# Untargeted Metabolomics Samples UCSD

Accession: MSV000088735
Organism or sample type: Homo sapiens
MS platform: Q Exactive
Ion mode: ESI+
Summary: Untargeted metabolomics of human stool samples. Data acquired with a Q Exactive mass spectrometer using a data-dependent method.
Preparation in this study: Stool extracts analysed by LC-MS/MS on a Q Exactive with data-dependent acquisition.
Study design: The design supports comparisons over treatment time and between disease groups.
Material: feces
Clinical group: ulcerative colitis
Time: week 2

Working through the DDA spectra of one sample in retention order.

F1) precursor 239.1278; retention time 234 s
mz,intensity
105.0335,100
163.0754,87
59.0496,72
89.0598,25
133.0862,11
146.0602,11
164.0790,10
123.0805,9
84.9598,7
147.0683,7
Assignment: Likely formula C13H18O4 ([M+H]+, ion C13H19O4+).
Candidates for C13H18O4 [M+H]+, with the chance of each: 2-[2-(2-methoxyethoxy)ethoxy]-1-phenylethanone, COCCOCCOCC(=O)c1ccccc1: 14% | 1-(2-hydroxypropoxy)propan-2-yl benzoate, CC(O)COCC(C)OC(=O)c1ccccc1: 9% | not listed: 77%
Peaks: 163.0754 C10H11O2+ (loss of C3H8O2) | 133.0862 C6H13O3+ (loss of C7H6O) | 123.0805 C8H11O+ (loss of C5H8O3) | 105.0335 C7H5O+ (loss of C6H14O3) | 89.0598 C4H9O2+ (loss of C9H10O2) | 59.0496 C3H7O+ (loss of C10H12O3)

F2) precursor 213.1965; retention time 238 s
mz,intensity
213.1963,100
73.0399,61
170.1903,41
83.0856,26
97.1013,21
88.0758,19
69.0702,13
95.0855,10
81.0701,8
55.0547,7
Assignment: Likely formula C12H24N2O ([M+H]+, ion C12H25N2O+).
Candidates for C12H24N2O [M+H]+, with the chance of each: C=CCCCCCCCCCNC(N)=O (in silico): 20% | 5-nonyl-4,5-dihydro-1,3-oxazol-2-amine, CCCCCCCCCC1CN=C(N)O1: 5% | not listed: 75%
Peaks: 213.1963 C12H25N2O+ precursor | 170.1903 C11H24N+ (loss of HNCO) | 97.1013 C7H13+ (loss of C5H12N2O) | 95.0855 C7H11+ (loss of C5H14N2O) | 88.0758 C4H10NO+ (loss of C8H15N) | 83.0856 C6H11+ (loss of C6H14N2O) | 81.0701 C6H9+ (loss of C6H16N2O) | 73.0399 C2H5N2O+ (loss of C10H20) | 69.0702 C5H9+ (loss of C7H16N2O) | 55.0547 C4H7+ (loss of C8H18N2O)

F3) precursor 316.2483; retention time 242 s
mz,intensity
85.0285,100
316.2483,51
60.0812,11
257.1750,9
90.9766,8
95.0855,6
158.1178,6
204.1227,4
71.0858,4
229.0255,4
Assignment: CAR 10:0, C17H33NO4, [M+H]+; acylcarnitine by its class-specific fragments. Branching and the place of the chain on the backbone are not determined.
Peaks: 316.2483 C17H34NO4+ precursor | 257.1750 C14H25O4+ (loss of C3H9N) | 204.1227 C9H18NO4+ (loss of C8H16) | 158.1178 C8H16NO2+ (loss of C9H18O2) | 95.0855 C7H11+ | 85.0285 C4H5O2+ | 71.0858 C5H11+ | 60.0812 C3H10N+

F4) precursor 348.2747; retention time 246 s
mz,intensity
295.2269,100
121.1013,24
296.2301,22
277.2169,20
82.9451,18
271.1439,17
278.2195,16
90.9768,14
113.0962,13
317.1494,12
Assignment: Likely formula C18H34O5 ([M+NH4]+, ion C18H38NO5+).
Peaks: 295.2269 C18H31O3+ (loss of 2 H2O + NH3) | 277.2169 C18H29O2+ (loss of H9NO3) | 121.1013 C9H13+ | 113.0962 C7H13O+

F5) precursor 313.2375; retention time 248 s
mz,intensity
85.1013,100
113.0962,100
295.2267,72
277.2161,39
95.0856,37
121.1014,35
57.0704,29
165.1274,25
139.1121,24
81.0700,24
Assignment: Ion formula C18H33O4+; adduct and structure open.
Candidates for C18H32O4 [M+H]+, with the chance of each: 10,12-dioxooctadecanoic acid, CCCCCCC(=O)CC(=O)CCCCCCCCC(=O)O: 13% | not listed: 87%
Peaks: 295.2267 C18H31O3+ (loss of H2O) | 277.2161 C18H29O2+ (loss of 2 H2O) | 165.1274 C11H17O+ (loss of C7H16O3) | 139.1121 C9H15O+ (loss of C9H18O3) | 121.1014 C9H13+ (loss of C9H20O4) | 113.0962 C7H13O+ | 95.0856 C7H11+ | 85.1013 C6H13+ | 81.0700 C6H9+ | 57.0704 C4H9+

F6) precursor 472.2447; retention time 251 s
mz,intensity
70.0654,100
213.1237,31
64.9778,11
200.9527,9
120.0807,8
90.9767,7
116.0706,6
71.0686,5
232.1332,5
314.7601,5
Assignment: Ion formula C25H34N3O6+; adduct and structure open.
Candidates for C25H33N3O6 [M+H]+, with the chance of each: CCC(C)C(=O)C(=O)NC(Cc1ccccc1)C(=O)N1CCCC1C(=O)N1CCCC1C(=O)O (in silico): 11% | not listed: 89%
Peaks: 232.1332 C14H18NO2+ | 213.1237 C10H17N2O3+ | 120.0807 C8H10N+ | 116.0706 C5H10NO2+ | 70.0654 C4H8N+

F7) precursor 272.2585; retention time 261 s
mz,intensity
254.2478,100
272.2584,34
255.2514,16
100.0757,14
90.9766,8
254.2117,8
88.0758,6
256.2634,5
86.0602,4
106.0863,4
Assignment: Likely formula C16H33NO2 ([M+H]+, ion C16H34NO2+).
Candidates for C16H33NO2 [M+H]+, with the chance of each: CCCCCCCCCCCCN1CCOC(O)C1 (in silico): 11% | not listed: 89%
Peaks: 272.2584 C16H34NO2+ precursor | 254.2478 C16H32NO+ (loss of H2O) | 106.0863 C4H12NO2+ (loss of C12H22) | 100.0757 C5H10NO+ (loss of C11H24O) | 88.0758 C4H10NO+ (loss of C12H24O) | 86.0602 C4H8NO+ (loss of C12H26O)

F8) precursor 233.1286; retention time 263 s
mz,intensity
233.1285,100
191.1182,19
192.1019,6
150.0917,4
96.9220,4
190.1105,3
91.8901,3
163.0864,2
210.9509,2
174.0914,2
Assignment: Ion formula C13H17N2O2+; adduct and structure open.
Peaks: 233.1285 C13H17N2O2+ precursor | 192.1019 C11H14NO2+ (loss of C2H3N) | 191.1182 C11H15N2O+ (loss of C2H2O) | 190.1105 C11H14N2O+• | 174.0914 C11H12NO+ (loss of C2H5NO) | 163.0864 C9H11N2O+ (loss of C4H6O) | 150.0917 C9H12NO+ (loss of C4H5NO)

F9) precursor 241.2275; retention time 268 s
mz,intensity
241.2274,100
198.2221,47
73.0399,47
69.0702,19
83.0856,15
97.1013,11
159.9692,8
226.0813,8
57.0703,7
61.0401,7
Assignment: Likely formula C14H28N2O ([M+H]+, ion C14H29N2O+).
Candidates for C14H28N2O [M+H]+, with the chance of each: 5,5-dipentyl-1,3-diazinan-2-one, CCCCCC1(CCCCC)CNC(=O)NC1: 8% | 4-undecylimidazolidin-2-one, CCCCCCCCCCCC1CNC(=O)N1: 8% | not listed: 84%
Peaks: 241.2274 C14H29N2O+ precursor | 198.2221 C13H28N+ (loss of HNCO) | 97.1013 C7H13+ (loss of C7H16N2O) | 83.0856 C6H11+ (loss of C8H18N2O) | 73.0399 C2H5N2O+ (loss of C12H24) | 69.0702 C5H9+ (loss of C9H20N2O) | 57.0703 C4H9+ (loss of C10H20N2O)

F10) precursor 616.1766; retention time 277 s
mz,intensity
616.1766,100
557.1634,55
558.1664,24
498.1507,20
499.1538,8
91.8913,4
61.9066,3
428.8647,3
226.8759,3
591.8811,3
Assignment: No confident match or formula.

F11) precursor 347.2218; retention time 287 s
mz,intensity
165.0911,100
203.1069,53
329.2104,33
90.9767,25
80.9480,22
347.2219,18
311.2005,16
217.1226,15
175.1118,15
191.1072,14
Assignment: Ion formula C21H31O4+; adduct and structure open.
Peaks: 347.2219 C21H31O4+ precursor | 329.2104 C21H29O3+ (loss of H2O) | 311.2005 C21H27O2+ (loss of 2 H2O) | 217.1226 C14H17O2+ (loss of C7H14O2) | 203.1069 C13H15O2+ (loss of C8H16O2) | 191.1072 C12H15O2+ (loss of C9H16O2) | 175.1118 C12H15O+ (loss of C9H16O3) | 165.0911 C10H13O2+ (loss of C11H18O2)

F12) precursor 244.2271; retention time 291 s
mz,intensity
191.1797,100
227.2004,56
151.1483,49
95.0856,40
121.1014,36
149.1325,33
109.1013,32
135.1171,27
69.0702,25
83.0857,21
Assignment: Ion formula C14H30NO2+; adduct and structure open.
Peaks: 227.2004 C14H27O2+ (loss of NH3) | 191.1797 C14H23+ (loss of 2 H2O + NH3) | 151.1483 C11H19+ (loss of C3H11NO2) | 149.1325 C11H17+ (loss of C3H13NO2) | 121.1014 C9H13+ (loss of C5H17NO2) | 109.1013 C8H13+ (loss of C6H17NO2) | 95.0856 C7H11+ (loss of C7H19NO2) | 83.0857 C6H11+ (loss of C8H19NO2) | 69.0702 C5H9+ (loss of C9H21NO2)

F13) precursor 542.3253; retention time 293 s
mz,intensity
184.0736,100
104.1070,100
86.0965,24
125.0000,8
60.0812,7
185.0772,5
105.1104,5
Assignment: [M+H]+ of LPC 20:5, C28H48NO7P (rule-based lipid annotation).
Peaks: 184.0736 C5H15NO4P+ | 125.0000 C2H6O4P+ | 104.1070 C5H14NO+ | 86.0965 C5H12N+ | 60.0812 C3H10N+

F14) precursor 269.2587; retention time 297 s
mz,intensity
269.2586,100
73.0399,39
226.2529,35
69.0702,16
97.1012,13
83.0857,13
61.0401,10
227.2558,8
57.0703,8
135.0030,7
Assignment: Likely formula C16H32N2O ([M+H]+, ion C16H33N2O+).
Peaks: 269.2586 C16H33N2O+ precursor | 226.2529 C15H32N+ (loss of HNCO) | 97.1012 C7H13+ (loss of C9H20N2O) | 83.0857 C6H11+ (loss of C10H22N2O) | 73.0399 C2H5N2O+ (loss of C14H28) | 69.0702 C5H9+ | 57.0703 C4H9+

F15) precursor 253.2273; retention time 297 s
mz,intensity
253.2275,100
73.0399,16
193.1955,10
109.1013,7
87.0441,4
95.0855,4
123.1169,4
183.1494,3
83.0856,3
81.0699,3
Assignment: Ion formula C15H29N2O+; adduct and structure open.
Peaks: 253.2275 C15H29N2O+ precursor | 193.1955 C14H25+ (loss of CH4N2O) | 183.1494 C10H19N2O+ (loss of C5H10) | 123.1169 C9H15+ (loss of C6H14N2O) | 109.1013 C8H13+ (loss of C7H16N2O) | 95.0855 C7H11+ (loss of C8H18N2O) | 83.0856 C6H11+ (loss of C9H18N2O) | 81.0699 C6H9+ (loss of C9H20N2O) | 73.0399 C2H5N2O+ (loss of C13H24)

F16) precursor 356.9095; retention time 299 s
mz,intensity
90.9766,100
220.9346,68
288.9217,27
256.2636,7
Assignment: No annotation.

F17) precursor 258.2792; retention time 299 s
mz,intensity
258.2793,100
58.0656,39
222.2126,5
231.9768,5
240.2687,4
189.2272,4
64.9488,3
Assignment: Ion formula C16H36NO+; adduct and structure open.
Peaks: 258.2793 C16H36NO+ precursor | 240.2687 C16H34N+ (loss of H2O) | 58.0656 C3H8N+

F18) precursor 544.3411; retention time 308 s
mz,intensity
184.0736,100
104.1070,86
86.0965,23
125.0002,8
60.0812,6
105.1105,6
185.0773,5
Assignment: Lipid: LPC 20:4 (C28H50NO7P, [M+H]+). Double-bond position and branching are not determined.
Peaks: 184.0736 C5H15NO4P+ | 125.0002 C2H6O4P+ | 104.1070 C5H14NO+ | 86.0965 C5H12N+ | 60.0812 C3H10N+

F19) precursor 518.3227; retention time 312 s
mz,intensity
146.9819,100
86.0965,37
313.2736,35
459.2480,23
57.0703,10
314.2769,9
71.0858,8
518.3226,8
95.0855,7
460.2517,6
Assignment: Ion formula C24H50NNaO7P+; adduct and structure open.
Peaks: 518.3226 C24H50NNaO7P+ precursor | 459.2480 C21H41NaO7P+ (loss of C3H9N) | 313.2736 C19H37O3+ | 146.9819 C2H5NaO4P+ | 95.0855 C7H11+ | 86.0965 C5H12N+ | 71.0858 C5H11+ | 57.0703 C4H9+

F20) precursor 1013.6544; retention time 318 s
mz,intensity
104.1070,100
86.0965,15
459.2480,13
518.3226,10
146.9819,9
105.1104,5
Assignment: Ion formula C48H100N2NaO14P2+; adduct and structure open.
Peaks: 518.3226 C24H50NNaO7P+ | 146.9819 C2H5NaO4P+ | 104.1070 C5H14NO+ | 86.0965 C5H12N+

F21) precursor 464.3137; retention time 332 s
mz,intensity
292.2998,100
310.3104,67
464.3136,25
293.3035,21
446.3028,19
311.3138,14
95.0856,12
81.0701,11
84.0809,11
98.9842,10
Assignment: Likely formula C23H46NO6P ([M+H]+, ion C23H47NO6P+).
Candidates for C23H46NO6P [M+H]+, with the chance of each: CCCCCC=CCC=CCCCCCCCCNCCOP(=O)(O)OCC(O)CO (in silico): 13% | not listed: 87%
Peaks: 464.3136 C23H47NO6P+ precursor | 446.3028 C23H45NO5P+ (loss of H2O) | 310.3104 C20H40NO+ (loss of C3H7O5P) | 292.2998 C20H38N+ (loss of C3H9O6P) | 98.9842 H4O4P+ | 95.0856 C7H11+ | 84.0809 C5H10N+ | 81.0701 C6H9+

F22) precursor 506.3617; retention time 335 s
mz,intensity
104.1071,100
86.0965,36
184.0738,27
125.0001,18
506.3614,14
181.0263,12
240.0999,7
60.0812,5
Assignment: Lipid LPC O-18:2 (C26H52NO6P, [M+H]+); chains and positions are not fixed.
Peaks: 506.3614 C26H53NO6P+ precursor | 240.0999 C8H19NO5P+ | 184.0738 C5H15NO4P+ | 181.0263 C5H10O5P+ | 125.0001 C2H6O4P+ | 104.1071 C5H14NO+ | 86.0965 C5H12N+ | 60.0812 C3H10N+

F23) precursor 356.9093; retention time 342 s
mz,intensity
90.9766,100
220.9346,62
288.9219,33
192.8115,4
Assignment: No annotation.

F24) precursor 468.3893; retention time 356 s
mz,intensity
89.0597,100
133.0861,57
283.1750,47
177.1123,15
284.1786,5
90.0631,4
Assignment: Likely formula C24H50O7 ([M+NH4]+, ion C24H54NO7+). Likely class: Organooxygen compounds.
Candidates for C24H50O7 [M+NH4]+, with the chance of each: Hexaethylene glycol monododecyl ether, CCCCCCCCCCCCOCCOCCOCCOCCOCCOCCO: 15% | CCCCCCCCCCC(C)OCCOCCOCCOCCOCCOCCO (in silico): 5% | CCCCCCCC(CCCC)OCCOCCOCCOCCOCCOCCO: 4% | not listed: 76%
Peaks: 283.1750 C12H27O7+ (loss of C12H27N)

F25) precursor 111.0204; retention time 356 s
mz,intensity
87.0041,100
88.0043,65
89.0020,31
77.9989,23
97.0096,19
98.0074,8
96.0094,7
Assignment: Unknown.

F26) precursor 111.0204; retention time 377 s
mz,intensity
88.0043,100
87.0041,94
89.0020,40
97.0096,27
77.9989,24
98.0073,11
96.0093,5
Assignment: No annotation.

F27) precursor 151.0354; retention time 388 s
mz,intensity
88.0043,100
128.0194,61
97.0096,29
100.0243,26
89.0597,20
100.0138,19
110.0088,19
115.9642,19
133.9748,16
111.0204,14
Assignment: No confident match or formula.

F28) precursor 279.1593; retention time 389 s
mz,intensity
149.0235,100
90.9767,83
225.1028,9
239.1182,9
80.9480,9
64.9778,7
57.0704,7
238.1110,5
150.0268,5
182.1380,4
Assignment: Ion formula C16H23O4+; adduct and structure open. Likely class: Benzene and substituted derivatives.
Candidates for C16H22O4 [M+H]+, with the chance of each: O=C1CCC2(CC1)OOC1(O2)C2CC3CC(C2)CC1C3: 10% | Diisobutyl phthalate, CC(C)COC(=O)c1ccccc1C(=O)OCC(C)C: 8% | Dibutyl phthalate, CCCCOC(=O)c1ccccc1C(=O)OCCCC: 5% | Octyl hydrogen phthalate, CCCCCCCCOC(=O)c1ccccc1C(=O)O: 3% | not listed: 74%
Peaks: 149.0235 C8H5O3+ (loss of C8H18O) | 57.0704 C4H9+

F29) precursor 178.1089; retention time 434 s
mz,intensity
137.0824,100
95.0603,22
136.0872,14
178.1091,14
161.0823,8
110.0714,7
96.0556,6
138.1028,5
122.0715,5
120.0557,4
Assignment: Ion formula C8H12N5+; adduct and structure open.
Peaks: 178.1091 C8H12N5+ precursor | 161.0823 C8H9N4+ (loss of NH3) | 138.1028 C7H12N3+ (loss of CN2) | 137.0824 C6H9N4+ (loss of C2H3N) | 136.0872 C7H10N3+ (loss of CH2N2) | 122.0715 C6H8N3+ (loss of C2H4N2) | 120.0557 C6H6N3+ (loss of C2H6N2) | 110.0714 C5H8N3+ (loss of C3H4N2) | 96.0556 C4H6N3+ (loss of C4H6N2) | 95.0603 C5H7N2+ (loss of C3H5N3)

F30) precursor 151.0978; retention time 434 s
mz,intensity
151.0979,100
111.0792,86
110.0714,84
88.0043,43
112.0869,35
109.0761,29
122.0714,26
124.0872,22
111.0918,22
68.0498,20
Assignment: Ion formula C7H11N4+; adduct and structure open.
Peaks: 151.0979 C7H11N4+ precursor | 124.0872 C6H10N3+ (loss of HCN) | 122.0714 C6H8N3+ (loss of CH3N) | 112.0869 C5H10N3+ (loss of C2HN) | 111.0918 C6H11N2+ (loss of CN2) | 110.0714 C5H8N3+ (loss of C2H3N) | 109.0761 C6H9N2+ (loss of CH2N2) | 68.0498 C4H6N+ (loss of C3H5N3)

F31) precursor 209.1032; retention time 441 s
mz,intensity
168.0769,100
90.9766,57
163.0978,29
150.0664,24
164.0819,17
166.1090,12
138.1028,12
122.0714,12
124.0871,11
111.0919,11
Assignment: Ion formula C9H13N4O2+; adduct and structure open.
Peaks: 168.0769 C7H10N3O2+ (loss of C2H3N) | 164.0819 C8H10N3O+ (loss of CH3NO) | 163.0978 C8H11N4+ (loss of CH2O2) | 150.0664 C7H8N3O+ (loss of C2H5NO) | 138.1028 C7H12N3+ (loss of C2HNO2) | 124.0871 C6H10N3+ (loss of C3H3NO2) | 122.0714 C6H8N3+ (loss of C3H5NO2) | 111.0919 C6H11N2+ (loss of C3H2N2O2)

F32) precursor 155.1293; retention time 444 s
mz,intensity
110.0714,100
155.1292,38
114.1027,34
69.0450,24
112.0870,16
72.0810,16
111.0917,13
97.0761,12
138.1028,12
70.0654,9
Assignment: Ion formula C7H15N4+; adduct and structure open.
Peaks: 155.1292 C7H15N4+ precursor | 138.1028 C7H12N3+ (loss of NH3) | 114.1027 C5H12N3+ (loss of C2H3N) | 112.0870 C5H10N3+ (loss of C2H5N) | 111.0917 C6H11N2+ (loss of CH4N2) | 110.0714 C5H8N3+ (loss of C2H7N) | 97.0761 C5H9N2+ (loss of C2H6N2) | 72.0810 C4H10N+ (loss of C3H5N3) | 70.0654 C4H8N+ (loss of C3H7N3) | 69.0450 C3H5N2+ (loss of C4H10N2)

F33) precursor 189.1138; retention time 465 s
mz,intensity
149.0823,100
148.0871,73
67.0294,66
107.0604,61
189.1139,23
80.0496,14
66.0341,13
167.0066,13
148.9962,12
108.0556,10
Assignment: Tentative composition C10H13N4+.
Peaks: 189.1139 C10H13N4+ precursor | 149.0823 C7H9N4+ (loss of C3H4) | 148.0871 C8H10N3+ (loss of C2H3N) | 108.0556 C5H6N3+ (loss of C5H7N) | 107.0604 C6H7N2+ (loss of C4H6N2) | 80.0496 C5H6N+ (loss of C5H7N3) | 67.0294 C3H3N2+ (loss of C7H10N2) | 66.0341 C4H4N+ (loss of C6H9N3)

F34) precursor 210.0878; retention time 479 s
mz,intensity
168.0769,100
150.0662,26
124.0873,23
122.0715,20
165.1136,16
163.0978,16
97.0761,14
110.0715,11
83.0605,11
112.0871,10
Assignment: Ion formula C9H12N3O3+; adduct and structure open.
Peaks: 168.0769 C7H10N3O2+ (loss of C2H2O) | 150.0662 C7H8N3O+ (loss of C2H4O2) | 124.0873 C6H10N3+ (loss of C3H2O3) | 122.0715 C6H8N3+ (loss of C3H4O3) | 112.0871 C5H10N3+ (loss of C4H2O3) | 110.0715 C5H8N3+ (loss of C4H4O3) | 97.0761 C5H9N2+ (loss of C4H3NO3) | 83.0605 C4H7N2+ (loss of C5H5NO3)

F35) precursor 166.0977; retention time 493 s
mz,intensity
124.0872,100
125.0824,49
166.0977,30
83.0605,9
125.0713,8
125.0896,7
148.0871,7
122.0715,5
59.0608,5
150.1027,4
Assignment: Likely formula C8H11N3O ([M+H]+, ion C8H12N3O+).
Candidates for C8H11N3O [M+H]+, with the chance of each: N-(2,5-dimethylpyrimidin-4-yl)acetamide, CC(=O)Nc1nc(C)ncc1C (in silico): 9% | CC(=O)Nc1cnc(C)nc1C (in silico): 4% | CC(=O)Nc1nc(C)cnc1C (in silico): 4% | not listed: 83%
Peaks: 166.0977 C8H12N3O+ precursor | 148.0871 C8H10N3+ (loss of H2O) | 125.0713 C6H9N2O+ (loss of C2H3N) | 124.0872 C6H10N3+ (loss of C2H2O) | 122.0715 C6H8N3+ (loss of C2H4O) | 83.0605 C4H7N2+ (loss of C4H5NO) | 59.0608 C2H7N2+ (loss of C6H5NO)
